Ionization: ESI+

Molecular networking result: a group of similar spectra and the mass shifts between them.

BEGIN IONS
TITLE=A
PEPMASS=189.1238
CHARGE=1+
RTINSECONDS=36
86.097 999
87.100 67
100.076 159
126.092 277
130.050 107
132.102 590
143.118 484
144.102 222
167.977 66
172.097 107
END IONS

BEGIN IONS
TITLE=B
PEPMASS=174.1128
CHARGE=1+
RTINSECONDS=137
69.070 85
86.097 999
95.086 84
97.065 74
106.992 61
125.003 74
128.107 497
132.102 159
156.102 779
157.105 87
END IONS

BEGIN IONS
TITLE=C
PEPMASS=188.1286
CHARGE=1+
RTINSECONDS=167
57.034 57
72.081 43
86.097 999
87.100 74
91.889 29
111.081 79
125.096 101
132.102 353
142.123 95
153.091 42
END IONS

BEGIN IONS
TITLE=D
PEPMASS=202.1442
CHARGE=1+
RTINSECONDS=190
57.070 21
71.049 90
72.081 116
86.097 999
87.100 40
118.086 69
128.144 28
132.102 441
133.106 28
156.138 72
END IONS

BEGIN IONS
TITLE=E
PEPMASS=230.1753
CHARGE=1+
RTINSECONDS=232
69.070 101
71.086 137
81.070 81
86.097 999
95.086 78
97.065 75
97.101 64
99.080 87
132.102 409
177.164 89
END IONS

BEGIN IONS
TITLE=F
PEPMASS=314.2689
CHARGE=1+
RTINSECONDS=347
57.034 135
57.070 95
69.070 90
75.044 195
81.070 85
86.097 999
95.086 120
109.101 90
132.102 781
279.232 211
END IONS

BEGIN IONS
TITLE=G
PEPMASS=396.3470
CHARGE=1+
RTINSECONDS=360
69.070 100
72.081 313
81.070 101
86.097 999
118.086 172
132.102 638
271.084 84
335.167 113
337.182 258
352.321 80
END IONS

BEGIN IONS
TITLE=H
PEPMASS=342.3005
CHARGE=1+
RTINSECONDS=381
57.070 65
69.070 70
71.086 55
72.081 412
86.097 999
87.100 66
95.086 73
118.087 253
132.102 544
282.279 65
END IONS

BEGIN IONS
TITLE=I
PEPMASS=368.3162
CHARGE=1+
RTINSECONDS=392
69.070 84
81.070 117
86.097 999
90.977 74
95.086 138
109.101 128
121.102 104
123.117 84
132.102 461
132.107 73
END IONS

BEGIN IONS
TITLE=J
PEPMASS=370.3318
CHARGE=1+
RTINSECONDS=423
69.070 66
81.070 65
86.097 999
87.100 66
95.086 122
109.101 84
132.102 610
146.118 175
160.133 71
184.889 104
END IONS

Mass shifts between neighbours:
G vs H: delta m/z 54.047, +C4H6
H vs D: delta m/z 140.156, +C10H20
J vs H: delta m/z 28.031, +C2H4
I vs H: delta m/z 26.016, +C2H2
D vs C: delta m/z 14.016, +CH2
I vs E: delta m/z 138.141, +C10H18
I vs F: delta m/z 54.047, +C4H6
A vs C: delta m/z 0.995, +N -CH
C vs B: delta m/z 14.016, +CH2

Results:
G: C24H45NO3, [M+H]+: FA 18:1 amide of leucine or an isomer (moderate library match).
H: Assigned ions: 132.102 C6H14NO2+, 95.086 C7H11+, 86.097 C5H12N+, 71.086 C5H11+, 69.070 C5H9+, 57.070 C4H9+. Formula C20H39NO3, ion [M+H]+. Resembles Leu-C14:0 (CCCCCCCCCCCCCC(=O)NC(CC(C)C)C(=O)O) but not peak for peak; possibly an isomer. Chain, branch and double-bond positions are not determined.
D: Fragment formulas: 132.102 C6H14NO2+, 86.097 C5H12N+, 72.081 C4H10N+, 71.049 C4H7O+. Likely formula C10H19NO3 ([M+H]+, ion C10H20NO3+).
J: Likely formula C22H43NO3 ([M+H]+, ion C22H44NO3+).
I: Lipid FA 16:1 amide of leucine (C22H41NO3, [M+H]+); chains and positions are not fixed.
C: Likely formula C9H17NO3 ([M+H]+, ion C9H18NO3+).
E: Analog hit: Leu-C9:0 | CCCCCCCCC(=O)NC(CC(C)C)C(=O)O | [M+H]+ | delta -42.0470 | -C3H6. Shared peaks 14, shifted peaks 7. Likely C12H23NO3, observed as [M+H]+. Reads as C3H6 fewer (shorter chain). The scaffold is a hypothesis.
F: Composition C18H36NO3+; not identified further.
A: Likely formula C8H16N2O3 ([M+H]+, ion C8H17N2O3+).
B: Likely formula C8H15NO3 ([M+H]+, ion C8H16NO3+).
